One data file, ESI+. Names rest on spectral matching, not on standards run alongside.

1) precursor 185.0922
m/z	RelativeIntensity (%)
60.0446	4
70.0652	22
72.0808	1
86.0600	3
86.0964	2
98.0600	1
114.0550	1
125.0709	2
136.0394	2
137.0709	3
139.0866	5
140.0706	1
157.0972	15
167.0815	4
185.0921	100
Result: Ion formula C8H13N2O3+; adduct and structure open. Class: Carboxylic acids and derivatives. (p = 1.00). RT 203 s.
Candidates for C8H12N2O3 [M+H]+, with the chance of each: O=C1NC(CO)C(=O)N2CCCC12: 0.47; not listed: 0.53
Fragment ions: m/z 185.0921 C8H13N2O3+ (precursor); m/z 167.0815 C8H11N2O2+; m/z 157.0972 C7H13N2O2+; m/z 140.0706 C7H10NO2+; m/z 139.0866 C7H11N2O+; m/z 137.0709 C7H9N2O+; m/z 136.0394 C7H6NO2+; m/z 125.0709 C6H9N2O+; m/z 114.0550 C5H8NO2+; m/z 98.0600 C5H8NO+; m/z 86.0964 C5H12N+; m/z 86.0600 C4H8NO+; m/z 72.0808 C4H10N+; m/z 70.0652 C4H8N+; m/z 60.0446 C2H6NO+

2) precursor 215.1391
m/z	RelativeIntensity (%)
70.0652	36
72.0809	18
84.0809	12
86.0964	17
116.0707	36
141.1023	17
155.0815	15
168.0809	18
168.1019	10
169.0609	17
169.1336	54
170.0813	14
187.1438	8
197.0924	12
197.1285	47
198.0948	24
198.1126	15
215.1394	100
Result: C10H19N2O3+; most likely C10H18N2O3 as [M+H]+. No structure assigned. (p = 0.95). RT 234 s.
Fragment ions: m/z 215.1394 C10H19N2O3+ (precursor); m/z 198.1126 C10H16NO3+; m/z 197.1285 C10H17N2O2+; m/z 187.1438 C9H19N2O2+; m/z 170.0813 C8H12NO3+; m/z 169.1336 C9H17N2O+; m/z 168.1019 C9H14NO2+; m/z 155.0815 C7H11N2O2+; m/z 141.1023 C7H13N2O+; m/z 116.0707 C5H10NO2+; m/z 86.0964 C5H12N+; m/z 84.0809 C5H10N+; m/z 72.0809 C4H10N+; m/z 70.0652 C4H8N+

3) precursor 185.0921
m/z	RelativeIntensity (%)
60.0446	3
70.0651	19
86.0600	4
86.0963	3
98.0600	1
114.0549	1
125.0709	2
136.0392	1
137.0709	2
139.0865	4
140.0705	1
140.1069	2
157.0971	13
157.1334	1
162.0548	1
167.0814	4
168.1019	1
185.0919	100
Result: Ion formula C8H13N2O3+; adduct and structure open. (p = 1.00). RT 287 s.
Candidates for C8H12N2O3 [M+H]+, with the chance of each: S,R,R-cyclo(Ala, OHPro), CC1N=C(O)C2CC(O)CN2C1=O: 0.11; O=C1NC(CO)C(=O)N2CCCC12: 0.04; not listed: 0.85
Fragment ions: m/z 185.0919 C8H13N2O3+ (precursor); m/z 167.0814 C8H11N2O2+; m/z 157.0971 C7H13N2O2+; m/z 140.0705 C7H10NO2+; m/z 139.0865 C7H11N2O+; m/z 137.0709 C7H9N2O+; m/z 136.0392 C7H6NO2+; m/z 125.0709 C6H9N2O+; m/z 114.0549 C5H8NO2+; m/z 98.0600 C5H8NO+; m/z 86.0963 C5H12N+; m/z 86.0600 C4H8NO+; m/z 70.0651 C4H8N+; m/z 60.0446 C2H6NO+

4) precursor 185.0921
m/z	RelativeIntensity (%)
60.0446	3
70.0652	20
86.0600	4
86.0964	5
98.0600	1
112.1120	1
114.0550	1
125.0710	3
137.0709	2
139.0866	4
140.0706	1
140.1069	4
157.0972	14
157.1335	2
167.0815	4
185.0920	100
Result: Ion formula C8H13N2O3+; adduct and structure open. (p = 1.00). RT 267 s.
Fragment ions: m/z 185.0920 C8H13N2O3+ (precursor); m/z 167.0815 C8H11N2O2+; m/z 157.0972 C7H13N2O2+; m/z 140.0706 C7H10NO2+; m/z 139.0866 C7H11N2O+; m/z 137.0709 C7H9N2O+; m/z 125.0710 C6H9N2O+; m/z 114.0550 C5H8NO2+; m/z 98.0600 C5H8NO+; m/z 86.0964 C5H12N+; m/z 86.0600 C4H8NO+; m/z 70.0652 C4H8N+; m/z 60.0446 C2H6NO+

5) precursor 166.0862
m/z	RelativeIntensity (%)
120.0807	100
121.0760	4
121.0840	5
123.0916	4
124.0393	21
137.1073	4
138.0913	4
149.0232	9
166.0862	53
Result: Ion formula C9H12NO2+; adduct and structure open. (p = 1.00). RT 272 s.
Candidates, with the chance of each: Cinnamic acid, O=C(O)C=Cc1ccccc1 as [M+NH4]+: 0.26; Phenylalanine, NC(Cc1ccccc1)C(=O)O as [M+H]+: 0.14; not listed: 0.60
Fragment ions: m/z 166.0862 C9H12NO2+ (precursor); m/z 138.0913 C8H12NO+; m/z 124.0393 C6H6NO2+; m/z 120.0807 C8H10N+

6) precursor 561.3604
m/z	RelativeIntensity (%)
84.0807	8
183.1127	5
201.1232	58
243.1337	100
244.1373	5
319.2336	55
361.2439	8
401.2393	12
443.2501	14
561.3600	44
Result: C25H48N6O8, seen as [M+H]+. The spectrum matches deferoxamine, CC(=O)N(O)CCCCCNC(=O)CCC(=O)N(O)CCCCCNC(=O)CCC(=O)N(O)CCCCCN (MSI level 2). RT 248 s.
Fragment ions: m/z 561.3600 C25H49N6O8+ (precursor); m/z 443.2501 C20H35N4O7+; m/z 401.2393 C18H33N4O6+; m/z 361.2439 C16H33N4O5+; m/z 319.2336 C14H31N4O4+ (piece *N(O)CCCCCNC(=O)CCC(=O)N(O)CCCCCN); m/z 243.1337 C11H19N2O4+ (piece *C(=O)CCC(=O)NCCCCCN(O)C(C)=O); m/z 201.1232 C9H17N2O3+; m/z 183.1127 C9H15N2O2+; m/z 84.0807 C5H10N+

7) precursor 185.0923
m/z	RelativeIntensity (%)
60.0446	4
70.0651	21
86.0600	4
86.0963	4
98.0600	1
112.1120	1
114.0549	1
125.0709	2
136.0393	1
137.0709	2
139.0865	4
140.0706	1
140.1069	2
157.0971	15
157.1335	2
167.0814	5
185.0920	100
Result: Ion formula C8H13N2O3+; adduct and structure open. (p = 1.00). RT 224 s.
Candidates for C8H12N2O3 [M+H]+, with the chance of each: S,R,R-cyclo(Ala, OHPro), CC1N=C(O)C2CC(O)CN2C1=O: 0.11; O=C1NC(CO)C(=O)N2CCCC12: 0.04; not listed: 0.85
Fragment ions: m/z 185.0920 C8H13N2O3+ (precursor); m/z 167.0814 C8H11N2O2+; m/z 157.0971 C7H13N2O2+; m/z 140.0706 C7H10NO2+; m/z 139.0865 C7H11N2O+; m/z 137.0709 C7H9N2O+; m/z 136.0393 C7H6NO2+; m/z 125.0709 C6H9N2O+; m/z 114.0549 C5H8NO2+; m/z 98.0600 C5H8NO+; m/z 86.0963 C5H12N+; m/z 86.0600 C4H8NO+; m/z 70.0651 C4H8N+; m/z 60.0446 C2H6NO+

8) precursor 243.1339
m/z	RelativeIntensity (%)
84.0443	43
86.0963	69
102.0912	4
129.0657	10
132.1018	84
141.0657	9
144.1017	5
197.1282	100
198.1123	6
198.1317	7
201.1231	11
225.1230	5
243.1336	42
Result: Ion formula C11H19N2O4+; adduct and structure open. (p = 1.00). RT 274 s.
Fragment ions: m/z 243.1336 C11H19N2O4+ (precursor); m/z 225.1230 C11H17N2O3+; m/z 201.1231 C9H17N2O3+; m/z 198.1123 C10H16NO3+; m/z 197.1282 C10H17N2O2+; m/z 144.1017 C7H14NO2+; m/z 141.0657 C6H9N2O2+; m/z 132.1018 C6H14NO2+; m/z 129.0657 C5H9N2O2+; m/z 102.0912 C5H12NO+; m/z 86.0963 C5H12N+; m/z 84.0443 C4H6NO+

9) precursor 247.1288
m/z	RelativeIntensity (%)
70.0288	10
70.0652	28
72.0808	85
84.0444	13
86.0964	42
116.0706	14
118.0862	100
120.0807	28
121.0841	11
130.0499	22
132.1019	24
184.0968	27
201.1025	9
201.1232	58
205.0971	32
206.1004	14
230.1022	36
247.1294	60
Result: C10H19N2O5+; most likely C10H18N2O5 as [M+H]+. No structure assigned. (p = 0.94). RT 237 s.
Candidates for C10H18N2O5 [M+H]+, with the chance of each: gamma-glutamylvaline, CC(C)C(NC(=O)CCC(N)C(=O)O)C(=O)O: 0.34; 2-amino-5-[[(1S)-1-carboxybutyl]amino]-5-oxopentanoic acid, CCCC(NC(=O)CCC(N)C(=O)O)C(=O)O: 0.10; H-glu-val-oh, CC(C)C(NC(=O)C(N)CCC(=O)O)C(=O)O: 0.03; not listed: 0.53
Fragment ions: m/z 247.1294 C10H19N2O5+ (precursor); m/z 230.1022 C10H16NO5+; m/z 201.1232 C9H17N2O3+; m/z 184.0968 C9H14NO3+; m/z 132.1019 C6H14NO2+; m/z 130.0499 C5H8NO3+; m/z 120.0807 C8H10N+; m/z 118.0862 C5H12NO2+; m/z 116.0706 C5H10NO2+; m/z 86.0964 C5H12N+; m/z 84.0444 C4H6NO+; m/z 72.0808 C4H10N+; m/z 70.0652 C4H8N+; m/z 70.0288 C3H4NO+

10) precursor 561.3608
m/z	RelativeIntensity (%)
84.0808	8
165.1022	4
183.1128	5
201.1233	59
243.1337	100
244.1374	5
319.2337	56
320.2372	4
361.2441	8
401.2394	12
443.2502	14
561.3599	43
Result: Level 2: deferoxamine | C25H48N6O8 | [M+H]+ | CC(=O)N(O)CCCCCNC(=O)CCC(=O)N(O)CCCCCNC(=O)CCC(=O)N(O)CCCCCN Regioisomers cannot be ruled out by MS2. RT 226 s.
Fragment ions: m/z 561.3599 C25H49N6O8+ (precursor); m/z 443.2502 C20H35N4O7+; m/z 401.2394 C18H33N4O6+; m/z 361.2441 C16H33N4O5+; m/z 319.2337 C14H31N4O4+ (piece *N(O)CCCCCNC(=O)CCC(=O)N(O)CCCCCN); m/z 243.1337 C11H19N2O4+ (piece *C(=O)CCC(=O)NCCCCCN(O)C(C)=O); m/z 201.1233 C9H17N2O3+; m/z 183.1128 C9H15N2O2+; m/z 165.1022 C9H13N2O+; m/z 84.0808 C5H10N+

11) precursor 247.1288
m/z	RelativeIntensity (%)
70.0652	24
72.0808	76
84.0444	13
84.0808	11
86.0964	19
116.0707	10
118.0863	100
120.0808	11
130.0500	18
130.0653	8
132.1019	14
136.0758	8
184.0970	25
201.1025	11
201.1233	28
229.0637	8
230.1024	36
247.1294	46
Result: C10H19N2O5+; most likely C10H18N2O5 as [M+H]+. No structure assigned. (p = 0.95). RT 216 s.
Candidates for C10H18N2O5 [M+H]+, with the chance of each: gamma-glutamylvaline, CC(C)C(NC(=O)CCC(N)C(=O)O)C(=O)O: 0.34; 2-amino-5-[[(1S)-1-carboxybutyl]amino]-5-oxopentanoic acid, CCCC(NC(=O)CCC(N)C(=O)O)C(=O)O: 0.10; H-glu-val-oh, CC(C)C(NC(=O)C(N)CCC(=O)O)C(=O)O: 0.03; not listed: 0.53
Fragment ions: m/z 247.1294 C10H19N2O5+ (precursor); m/z 230.1024 C10H16NO5+; m/z 201.1233 C9H17N2O3+; m/z 184.0970 C9H14NO3+; m/z 136.0758 C8H10NO+; m/z 132.1019 C6H14NO2+; m/z 130.0653 C9H8N+; m/z 130.0500 C5H8NO3+; m/z 120.0808 C8H10N+; m/z 118.0863 C5H12NO2+; m/z 116.0707 C5H10NO2+; m/z 86.0964 C5H12N+; m/z 84.0808 C5H10N+; m/z 84.0444 C4H6NO+; m/z 72.0808 C4H10N+; m/z 70.0652 C4H8N+

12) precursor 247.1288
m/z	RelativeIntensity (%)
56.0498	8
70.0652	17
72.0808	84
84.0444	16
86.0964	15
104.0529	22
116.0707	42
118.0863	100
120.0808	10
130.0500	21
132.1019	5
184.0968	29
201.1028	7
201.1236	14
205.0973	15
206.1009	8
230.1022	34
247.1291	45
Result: C10H19N2O5+; most likely C10H18N2O5 as [M+H]+. No structure assigned. Class: Carboxylic acids and derivatives. (p = 0.96). RT 263 s.
Candidates for C10H18N2O5 [M+H]+, with the chance of each: gamma-glutamylvaline, CC(C)C(NC(=O)CCC(N)C(=O)O)C(=O)O: 0.23; 2-amino-5-[[(1S)-1-carboxybutyl]amino]-5-oxopentanoic acid, CCCC(NC(=O)CCC(N)C(=O)O)C(=O)O: 0.17; not listed: 0.60
Fragment ions: m/z 247.1291 C10H19N2O5+ (precursor); m/z 230.1022 C10H16NO5+; m/z 201.1236 C9H17N2O3+; m/z 184.0968 C9H14NO3+; m/z 132.1019 C6H14NO2+; m/z 130.0500 C5H8NO3+; m/z 120.0808 C8H10N+; m/z 118.0863 C5H12NO2+; m/z 116.0707 C5H10NO2+; m/z 86.0964 C5H12N+; m/z 84.0444 C4H6NO+; m/z 72.0808 C4H10N+; m/z 70.0652 C4H8N+; m/z 56.0498 C3H6N+

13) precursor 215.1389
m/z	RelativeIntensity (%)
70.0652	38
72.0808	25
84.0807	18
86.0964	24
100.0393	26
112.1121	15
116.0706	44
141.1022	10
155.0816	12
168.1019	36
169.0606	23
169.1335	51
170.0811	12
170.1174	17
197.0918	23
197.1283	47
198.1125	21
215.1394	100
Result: C10H19N2O3+; most likely C10H18N2O3 as [M+H]+. No structure assigned. (p = 0.94). RT 288 s.
Fragment ions: m/z 215.1394 C10H19N2O3+ (precursor); m/z 198.1125 C10H16NO3+; m/z 197.1283 C10H17N2O2+; m/z 170.1174 C9H16NO2+; m/z 170.0811 C8H12NO3+; m/z 169.1335 C9H17N2O+; m/z 168.1019 C9H14NO2+; m/z 155.0816 C7H11N2O2+; m/z 141.1022 C7H13N2O+; m/z 116.0706 C5H10NO2+; m/z 112.1121 C7H14N+; m/z 100.0393 C4H6NO2+; m/z 86.0964 C5H12N+; m/z 84.0807 C5H10N+; m/z 72.0808 C4H10N+; m/z 70.0652 C4H8N+

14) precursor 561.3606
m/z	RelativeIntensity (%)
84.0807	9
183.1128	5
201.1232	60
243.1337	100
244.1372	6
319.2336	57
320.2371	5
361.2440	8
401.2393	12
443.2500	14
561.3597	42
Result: [M+H]+ of deferoxamine (C25H48N6O8); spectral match. CC(=O)N(O)CCCCCNC(=O)CCC(=O)N(O)CCCCCNC(=O)CCC(=O)N(O)CCCCCN. RT 205 s.
Fragment ions: m/z 561.3597 C25H49N6O8+ (precursor); m/z 443.2500 C20H35N4O7+; m/z 401.2393 C18H33N4O6+; m/z 361.2440 C16H33N4O5+; m/z 319.2336 C14H31N4O4+ (piece *N(O)CCCCCNC(=O)CCC(=O)N(O)CCCCCN); m/z 243.1337 C11H19N2O4+ (piece *C(=O)CCC(=O)NCCCCCN(O)C(C)=O); m/z 201.1232 C9H17N2O3+; m/z 183.1128 C9H15N2O2+; m/z 84.0807 C5H10N+

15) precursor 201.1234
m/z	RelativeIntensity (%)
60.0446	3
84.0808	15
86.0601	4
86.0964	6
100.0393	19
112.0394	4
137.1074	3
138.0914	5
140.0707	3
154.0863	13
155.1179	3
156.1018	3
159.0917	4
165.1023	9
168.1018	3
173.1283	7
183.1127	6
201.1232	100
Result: Ion formula C9H17N2O3+; adduct and structure open. (p = 0.99). RT 265 s.
Fragment ions: m/z 201.1232 C9H17N2O3+ (precursor); m/z 183.1127 C9H15N2O2+; m/z 173.1283 C8H17N2O2+; m/z 165.1023 C9H13N2O+; m/z 156.1018 C8H14NO2+; m/z 155.1179 C8H15N2O+; m/z 154.0863 C8H12NO2+; m/z 140.0707 C7H10NO2+; m/z 138.0914 C8H12NO+; m/z 137.1074 C8H13N2+; m/z 112.0394 C5H6NO2+; m/z 100.0393 C4H6NO2+; m/z 86.0964 C5H12N+; m/z 86.0601 C4H8NO+; m/z 84.0808 C5H10N+; m/z 60.0446 C2H6NO+

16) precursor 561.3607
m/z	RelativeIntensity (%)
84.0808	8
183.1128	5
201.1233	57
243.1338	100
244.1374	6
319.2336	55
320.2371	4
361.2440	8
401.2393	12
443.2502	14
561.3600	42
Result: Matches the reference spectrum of deferoxamine. Formula C25H48N6O8, ion [M+H]+, structure CC(=O)N(O)CCCCCNC(=O)CCC(=O)N(O)CCCCCNC(=O)CCC(=O)N(O)CCCCCN. A positional isomer or stereoisomer could give the same spectrum. RT 269 s.
Fragment ions: m/z 561.3600 C25H49N6O8+ (precursor); m/z 443.2502 C20H35N4O7+; m/z 401.2393 C18H33N4O6+; m/z 361.2440 C16H33N4O5+; m/z 319.2336 C14H31N4O4+ (piece *N(O)CCCCCNC(=O)CCC(=O)N(O)CCCCCN); m/z 243.1338 C11H19N2O4+ (piece *C(=O)CCC(=O)NCCCCCN(O)C(C)=O); m/z 201.1233 C9H17N2O3+; m/z 183.1128 C9H15N2O2+; m/z 84.0808 C5H10N+

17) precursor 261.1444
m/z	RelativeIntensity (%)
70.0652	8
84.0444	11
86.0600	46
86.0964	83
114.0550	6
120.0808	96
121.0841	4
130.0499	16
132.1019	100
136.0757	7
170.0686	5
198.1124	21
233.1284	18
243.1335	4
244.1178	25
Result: Ion formula C11H21N2O5+; adduct and structure open. (p = 1.00). RT 276 s.
Fragment ions: m/z 244.1178 C11H18NO5+; m/z 243.1335 C11H19N2O4+; m/z 198.1124 C10H16NO3+; m/z 136.0757 C8H10NO+; m/z 132.1019 C6H14NO2+; m/z 130.0499 C5H8NO3+; m/z 120.0808 C8H10N+; m/z 114.0550 C5H8NO2+; m/z 86.0964 C5H12N+; m/z 86.0600 C4H8NO+; m/z 84.0444 C4H6NO+; m/z 70.0652 C4H8N+

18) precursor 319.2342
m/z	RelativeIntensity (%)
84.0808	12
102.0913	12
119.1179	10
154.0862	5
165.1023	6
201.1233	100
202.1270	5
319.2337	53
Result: Ion formula C14H31N4O4+; adduct and structure open. Possibly formed in the source. (p = 0.93). RT 232 s.
Fragment ions: m/z 319.2337 C14H31N4O4+ (precursor); m/z 201.1233 C9H17N2O3+; m/z 165.1023 C9H13N2O+; m/z 154.0862 C8H12NO2+; m/z 119.1179 C5H15N2O+; m/z 102.0913 C5H12NO+; m/z 84.0808 C5H10N+

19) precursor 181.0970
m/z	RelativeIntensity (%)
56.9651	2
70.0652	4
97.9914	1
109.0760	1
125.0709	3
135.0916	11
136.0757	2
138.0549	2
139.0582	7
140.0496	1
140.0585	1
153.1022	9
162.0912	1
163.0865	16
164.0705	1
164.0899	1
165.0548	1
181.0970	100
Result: Ion formula C9H13N2O2+; adduct and structure open. (p = 0.98). RT 248 s.
Fragment ions: m/z 181.0970 C9H13N2O2+ (precursor); m/z 164.0705 C9H10NO2+; m/z 163.0865 C9H11N2O+; m/z 153.1022 C8H13N2O+; m/z 138.0549 C7H8NO2+; m/z 136.0757 C8H10NO+; m/z 135.0916 C8H11N2+; m/z 125.0709 C6H9N2O+; m/z 109.0760 C6H9N2+; m/z 70.0652 C4H8N+

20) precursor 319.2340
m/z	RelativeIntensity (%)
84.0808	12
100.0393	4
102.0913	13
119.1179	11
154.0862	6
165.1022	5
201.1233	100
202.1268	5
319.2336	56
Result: Ion formula C14H31N4O4+; adduct and structure open. Possibly formed in the source. (p = 0.93). RT 254 s.
Fragment ions: m/z 319.2336 C14H31N4O4+ (precursor); m/z 201.1233 C9H17N2O3+; m/z 165.1022 C9H13N2O+; m/z 154.0862 C8H12NO2+; m/z 119.1179 C5H15N2O+; m/z 102.0913 C5H12NO+; m/z 100.0393 C4H6NO2+; m/z 84.0808 C5H10N+

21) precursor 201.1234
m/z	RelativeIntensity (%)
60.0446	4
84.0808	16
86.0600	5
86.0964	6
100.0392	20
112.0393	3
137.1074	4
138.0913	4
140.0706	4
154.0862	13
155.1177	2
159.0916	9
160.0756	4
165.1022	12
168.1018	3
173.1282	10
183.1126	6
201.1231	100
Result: Ion formula C9H17N2O3+; adduct and structure open. (p = 0.99). RT 291 s.
Fragment ions: m/z 201.1231 C9H17N2O3+ (precursor); m/z 183.1126 C9H15N2O2+; m/z 173.1282 C8H17N2O2+; m/z 165.1022 C9H13N2O+; m/z 155.1177 C8H15N2O+; m/z 154.0862 C8H12NO2+; m/z 140.0706 C7H10NO2+; m/z 138.0913 C8H12NO+; m/z 137.1074 C8H13N2+; m/z 112.0393 C5H6NO2+; m/z 100.0392 C4H6NO2+; m/z 86.0964 C5H12N+; m/z 86.0600 C4H8NO+; m/z 84.0808 C5H10N+; m/z 60.0446 C2H6NO+

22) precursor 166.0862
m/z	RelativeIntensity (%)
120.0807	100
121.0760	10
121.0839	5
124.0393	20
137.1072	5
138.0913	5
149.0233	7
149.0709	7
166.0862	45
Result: Ion formula C9H12NO2+; adduct and structure open. (p = 1.00). RT 243 s.
Candidates, with the chance of each: Cinnamic acid, O=C(O)C=Cc1ccccc1 as [M+NH4]+: 0.26; Phenylalanine, NC(Cc1ccccc1)C(=O)O as [M+H]+: 0.12; not listed: 0.62
Fragment ions: m/z 166.0862 C9H12NO2+ (precursor); m/z 138.0913 C8H12NO+; m/z 124.0393 C6H6NO2+; m/z 120.0807 C8H10N+

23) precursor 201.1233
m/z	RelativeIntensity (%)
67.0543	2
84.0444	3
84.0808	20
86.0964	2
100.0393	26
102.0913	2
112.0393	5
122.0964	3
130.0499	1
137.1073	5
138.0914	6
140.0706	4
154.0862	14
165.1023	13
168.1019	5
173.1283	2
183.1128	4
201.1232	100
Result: Ion formula C9H17N2O3+; adduct and structure open. Possibly formed in the source. (p = 0.99). RT 244 s.
Fragment ions: m/z 201.1232 C9H17N2O3+ (precursor); m/z 183.1128 C9H15N2O2+; m/z 173.1283 C8H17N2O2+; m/z 165.1023 C9H13N2O+; m/z 154.0862 C8H12NO2+; m/z 140.0706 C7H10NO2+; m/z 138.0914 C8H12NO+; m/z 137.1073 C8H13N2+; m/z 130.0499 C5H8NO3+; m/z 122.0964 C8H12N+; m/z 112.0393 C5H6NO2+; m/z 102.0913 C5H12NO+; m/z 100.0393 C4H6NO2+; m/z 86.0964 C5H12N+; m/z 84.0808 C5H10N+; m/z 84.0444 C4H6NO+; m/z 67.0543 C5H7+

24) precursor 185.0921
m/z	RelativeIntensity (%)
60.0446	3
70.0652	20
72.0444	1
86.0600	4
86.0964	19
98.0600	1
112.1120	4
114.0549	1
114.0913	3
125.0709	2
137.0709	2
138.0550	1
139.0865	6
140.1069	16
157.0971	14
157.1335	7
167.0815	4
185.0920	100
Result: Ion formula C8H13N2O3+; adduct and structure open. (p = 1.00). RT 245 s.
Fragment ions: m/z 185.0920 C8H13N2O3+ (precursor); m/z 167.0815 C8H11N2O2+; m/z 157.0971 C7H13N2O2+; m/z 139.0865 C7H11N2O+; m/z 138.0550 C7H8NO2+; m/z 137.0709 C7H9N2O+; m/z 125.0709 C6H9N2O+; m/z 114.0913 C6H12NO+; m/z 114.0549 C5H8NO2+; m/z 98.0600 C5H8NO+; m/z 86.0964 C5H12N+; m/z 86.0600 C4H8NO+; m/z 72.0444 C3H6NO+; m/z 70.0652 C4H8N+; m/z 60.0446 C2H6NO+

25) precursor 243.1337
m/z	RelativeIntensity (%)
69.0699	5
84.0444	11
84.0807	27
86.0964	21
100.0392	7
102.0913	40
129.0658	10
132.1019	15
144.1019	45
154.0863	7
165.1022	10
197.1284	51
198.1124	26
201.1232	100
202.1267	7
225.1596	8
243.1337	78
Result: Ion formula C11H19N2O4+; adduct and structure open. (p = 1.00). RT 253 s.
Fragment ions: m/z 243.1337 C11H19N2O4+ (precursor); m/z 201.1232 C9H17N2O3+; m/z 198.1124 C10H16NO3+; m/z 197.1284 C10H17N2O2+; m/z 165.1022 C9H13N2O+; m/z 154.0863 C8H12NO2+; m/z 144.1019 C7H14NO2+; m/z 132.1019 C6H14NO2+; m/z 129.0658 C5H9N2O2+; m/z 102.0913 C5H12NO+; m/z 100.0392 C4H6NO2+; m/z 86.0964 C5H12N+; m/z 84.0807 C5H10N+; m/z 84.0444 C4H6NO+; m/z 69.0699 C5H9+

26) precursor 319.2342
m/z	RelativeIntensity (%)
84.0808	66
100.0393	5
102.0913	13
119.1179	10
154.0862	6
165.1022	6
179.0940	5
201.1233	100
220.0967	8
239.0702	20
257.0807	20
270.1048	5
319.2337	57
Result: Ion formula C14H31N4O4+; adduct and structure open. Possibly formed in the source. (p = 0.93). RT 277 s.
Fragment ions: m/z 319.2337 C14H31N4O4+ (precursor); m/z 201.1233 C9H17N2O3+; m/z 165.1022 C9H13N2O+; m/z 154.0862 C8H12NO2+; m/z 119.1179 C5H15N2O+; m/z 102.0913 C5H12NO+; m/z 100.0393 C4H6NO2+; m/z 84.0808 C5H10N+

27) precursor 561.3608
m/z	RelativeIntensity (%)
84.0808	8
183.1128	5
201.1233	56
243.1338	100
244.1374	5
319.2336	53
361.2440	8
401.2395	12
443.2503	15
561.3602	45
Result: Level 2: deferoxamine | C25H48N6O8 | [M+H]+ | CC(=O)N(O)CCCCCNC(=O)CCC(=O)N(O)CCCCCNC(=O)CCC(=O)N(O)CCCCCN A positional isomer or stereoisomer could give the same spectrum. RT 289 s.
Fragment ions: m/z 561.3602 C25H49N6O8+ (precursor); m/z 443.2503 C20H35N4O7+; m/z 401.2395 C18H33N4O6+; m/z 361.2440 C16H33N4O5+; m/z 319.2336 C14H31N4O4+ (piece *N(O)CCCCCNC(=O)CCC(=O)N(O)CCCCCN); m/z 243.1338 C11H19N2O4+ (piece *C(=O)CCC(=O)NCCCCCN(O)C(C)=O); m/z 201.1233 C9H17N2O3+; m/z 183.1128 C9H15N2O2+; m/z 84.0808 C5H10N+

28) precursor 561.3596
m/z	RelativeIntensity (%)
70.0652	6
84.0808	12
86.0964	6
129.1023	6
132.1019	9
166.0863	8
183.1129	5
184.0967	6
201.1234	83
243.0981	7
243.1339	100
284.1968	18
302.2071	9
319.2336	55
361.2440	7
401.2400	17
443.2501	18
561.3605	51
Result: Formula C25H48N6O8, ion [M+H]+. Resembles deferoxamine (CC(=O)N(O)CCCCCNC(=O)CCC(=O)N(O)CCCCCNC(=O)CCC(=O)N(O)CCCCCN) but not peak for peak; possibly an isomer. RT 162 s.
Fragment ions: m/z 561.3605 C25H49N6O8+ (precursor); m/z 443.2501 C20H35N4O7+; m/z 401.2400 C18H33N4O6+; m/z 361.2440 C16H33N4O5+; m/z 319.2336 C14H31N4O4+; m/z 243.1339 C11H19N2O4+; m/z 201.1234 C9H17N2O3+; m/z 183.1129 C9H15N2O2+; m/z 166.0863 C9H12NO2+; m/z 84.0808 C5H10N+

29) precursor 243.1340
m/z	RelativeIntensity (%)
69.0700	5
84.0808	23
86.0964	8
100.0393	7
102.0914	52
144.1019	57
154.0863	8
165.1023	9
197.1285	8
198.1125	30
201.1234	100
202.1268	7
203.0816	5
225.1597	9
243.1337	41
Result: Ion formula C11H19N2O4+; adduct and structure open. (p = 1.00). RT 231 s.
Fragment ions: m/z 243.1337 C11H19N2O4+ (precursor); m/z 201.1234 C9H17N2O3+; m/z 198.1125 C10H16NO3+; m/z 197.1285 C10H17N2O2+; m/z 165.1023 C9H13N2O+; m/z 154.0863 C8H12NO2+; m/z 144.1019 C7H14NO2+; m/z 102.0914 C5H12NO+; m/z 100.0393 C4H6NO2+; m/z 86.0964 C5H12N+; m/z 84.0808 C5H10N+; m/z 69.0700 C5H9+

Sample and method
Species: Micromonospora chokoriensis
Acquired on: Q Exactive
Extract: Bligh and Dyer extraction, lower layer, methanol reconstituted
Medium: A1 agar
Method: Q Exactive
Data set: Micromonospora DesFerrioxamines
